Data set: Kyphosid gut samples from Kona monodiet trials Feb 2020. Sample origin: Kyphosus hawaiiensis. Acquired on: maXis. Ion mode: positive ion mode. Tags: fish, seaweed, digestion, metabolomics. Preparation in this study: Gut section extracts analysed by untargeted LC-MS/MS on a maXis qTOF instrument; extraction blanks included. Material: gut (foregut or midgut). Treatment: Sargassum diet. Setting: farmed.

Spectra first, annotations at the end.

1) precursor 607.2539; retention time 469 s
Abundant:
607.2559 [C35H35N4O6+ precursor] 534.2266 [C34H32NO5+ (loss of CH3N3O)]
Less abundant:
605.2422 563.2670 [C34H35N4O4+ (loss of CO2)] 531.2375 [C33H31N4O3+ (loss of C2H4O3)] 589.2435 [C35H33N4O5+ (loss of H2O)] 513.2297 485.2372 532.2096 [C34H30NO5+ (loss of CH5N3O)] 490.2345 503.2445 535.2291 529.2267 [C33H29N4O3+ (loss of C2H6O3)] 587.2319 561.2532 [C34H33N4O4+ (loss of CH2O2)] 200.9531 564.2654 514.2330 [C30H32N3O5+ (loss of C5H3NO)]
2) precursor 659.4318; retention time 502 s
Abundant:
109.1008 [C8H13+] 147.0810 [C10H11O+] 157.1012 [C12H13+] 135.0804 [C9H11O+]
Less abundant:
197.1320 [C15H17+] 149.0963 [C10H13O+] 213.1288 [C15H17O+] 173.1325 [C13H17+] 161.0973 199.1495 133.1020 [C10H13+] 159.0810 [C11H11O+] 145.1008 [C11H13+] 209.1331 [C16H17+] 171.1172 [C13H15+] 159.1175 [C12H15+] 195.1166 [C15H15+] 263.1791 [C20H23+]
3) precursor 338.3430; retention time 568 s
Abundant:
97.1008 [C7H13+] 83.0852 [C6H11+] 135.1171 [C10H15+] 121.1007 [C9H13+] 338.3425 [C22H44NO+ precursor] 149.1330 [C11H17+] 95.0852 [C7H11+] 97.0644 [C6H9O+] 114.0913 [C6H12NO+] 100.0753 [C5H10NO+] 111.0802 [C7H11O+] 125.0963 [C8H13O+] 107.0856 [C8H11+] 303.3062 [C22H39+ (loss of H2O + NH3)] 81.0695 [C6H9+] 321.3155 [C22H41O+ (loss of NH3)] 139.1115 [C9H15O+] 111.1166 [C8H15+]
4) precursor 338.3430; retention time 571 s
Abundant:
97.1007 [C7H13+] 83.0849 [C6H11+] 135.1175 [C10H15+] 121.1014 [C9H13+] 338.3436 [C22H44NO+ precursor] 95.0853 [C7H11+] 100.0752 [C5H10NO+] 149.1328 [C11H17+] 111.0800 [C7H11O+] 107.0855 [C8H11+] 97.0644 [C6H9O+] 93.0700 [C7H9+] 114.0914 [C6H12NO+] 109.1013 [C8H13+] 163.1485 [C12H19+] 125.0964 [C8H13O+] 81.0698 [C6H9+] 128.1068 [C7H14NO+]

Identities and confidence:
1 (607.2539): Likely formula C35H34N4O6 ([M+H]+, ion C35H35N4O6+). Class: Tetrapyrroles and derivatives.
Ranked candidates for C35H34N4O6 [M+H]+: C=Cc1c(C)c2cc3nc(cc4[nH]c(cc5nc(cc1[nH]2)C(C)=C5CCC(=O)O)c(C)c4C=CC(=O)O)C(CCC(=O)O)=C3C: 29%; C=CC1=C(C)C2=NC1=CC1=NC(=CC3=NC(=C(CC(=O)OC)C4=NC(=C2)C(C)=C4CCC(=O)O)C(C(=O)O)=C3C)C(CC)=C1C (in silico): 5%; none of these: 66%
2 (659.4318): [M+H]+ of Fucoxanthin (C42H58O6); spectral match. C(=CC(C)=CC=CC(C)=CC=CC=C(C)C=CC=C(C)C(=O)CC12OC1(C)CC(O)CC2(C)C)=C1C(C)(C)CC(OC(C)=O)CC1(C)O. (Lipids and lipid-like molecules / Prenol lipids)
3 (338.3430): Composition C22H44NO+; not identified further. Class: Fatty Acyls. Estimated probability 1.00.
4 (338.3430): Composition C22H44NO+; not identified further.
